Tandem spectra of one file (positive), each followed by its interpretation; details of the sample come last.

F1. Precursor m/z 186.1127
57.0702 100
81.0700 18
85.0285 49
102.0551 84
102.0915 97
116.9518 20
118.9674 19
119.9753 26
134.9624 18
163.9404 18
Likely formula C9H15NO3 ([M+H]+, ion C9H16NO3+). Estimated probability 0.96. tR 748 s.
Peak assignments: 57.0702: C4H9+ (C5H7NO3 lost); 81.0700: C6H9+ (C3H7NO3 lost); 85.0285: C4H5O2+ (C5H11NO lost); 102.0551: C4H8NO2+ (C5H8O lost); 102.0915: C5H12NO+ (C4H4O2 lost)
Candidates for C9H15NO3 [M+H]+, with the chance of each: 2-methyl-N-(3-oxobutanoyl)butanamide, CCC(C)C(=O)NC(=O)CC(C)=O: 4%; N-(3-oxobutanoyl)pentanamide, CCCCC(=O)NC(=O)CC(C)=O: 3%; CC(=O)CC(=O)NC(=O)CC(C)C (in silico): 3%; other: 90%

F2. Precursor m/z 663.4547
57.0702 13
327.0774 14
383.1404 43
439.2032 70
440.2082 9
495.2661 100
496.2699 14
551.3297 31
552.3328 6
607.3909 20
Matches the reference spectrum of Tris(2,4-di-tert-butylphenyl)phosphate. Formula C42H63O4P, ion [M+H]+, structure CC(C)(C)c1ccc(OP(=O)(Oc2ccc(C(C)(C)C)cc2C(C)(C)C)Oc2ccc(C(C)(C)C)cc2C(C)(C)C)c(C(C)(C)C)c1. tR 748 s.
Peak assignments: 327.0774: C18H16O4P+; 383.1404: C22H24O4P+; 439.2032: C26H32O4P+; 495.2661: C30H40O4P+ (C12H24 lost); 551.3297: C34H48O4P+ (C8H16 lost); 607.3909: C38H56O4P+ (C4H8 lost)

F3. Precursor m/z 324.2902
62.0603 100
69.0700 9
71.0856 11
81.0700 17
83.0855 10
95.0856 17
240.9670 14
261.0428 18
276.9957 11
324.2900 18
NAE 18:2, C20H37NO2, [M+H]+; N-acylethanolamine by its class-specific fragments. tR 749 s.
Peak assignments: 62.0603: C2H8NO+; 69.0700: C5H9+; 71.0856: C5H11+; 81.0700: C6H9+; 83.0855: C6H11+; 95.0856: C7H11+; 324.2900: C20H38NO2+ (precursor)

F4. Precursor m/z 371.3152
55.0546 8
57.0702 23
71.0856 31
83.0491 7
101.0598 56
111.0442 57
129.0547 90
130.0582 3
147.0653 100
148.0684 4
[M+H]+ of Di(2-ethylhexyl) adipate (C22H42O4); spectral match. CCCCC(CC)COC(=O)CCCCC(=O)OCC(CC)CCCC Stereochemistry is not determined. Class: Lipids and lipid-like molecules > Fatty Acyls. tR 750 s.
Peak assignments: 55.0546: C4H7+; 57.0702: C4H9+ from *CCCC; 71.0856: C5H11+; 83.0491: C5H7O+; 101.0598: C5H9O2+; 111.0442: C6H7O2+; 129.0547: C6H9O3+; 147.0653: C6H11O4+

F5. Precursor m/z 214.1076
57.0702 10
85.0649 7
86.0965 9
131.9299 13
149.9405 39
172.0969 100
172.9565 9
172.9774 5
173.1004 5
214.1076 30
Likely formula C10H15NO4 ([M+H]+, ion C10H16NO4+). Estimated probability 0.90. tR 750 s.
Peak assignments: 57.0702: C4H9+ (C6H7NO4 lost); 85.0649: C5H9O+ (C5H7NO3 lost); 86.0965: C5H12N+ (C5H4O4 lost); 172.0969: C8H14NO3+ (C2H2O lost); 214.1076: C10H16NO4+ (precursor)

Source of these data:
Sample origin: Alternaria
Instrument: Q Exactive
Time: 3 weeks
Material: fungal culture extract
Method: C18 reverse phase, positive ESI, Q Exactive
Extract: ethyl acetate
Data set: Chemical and Genetic Fungal Diversity
MassIVE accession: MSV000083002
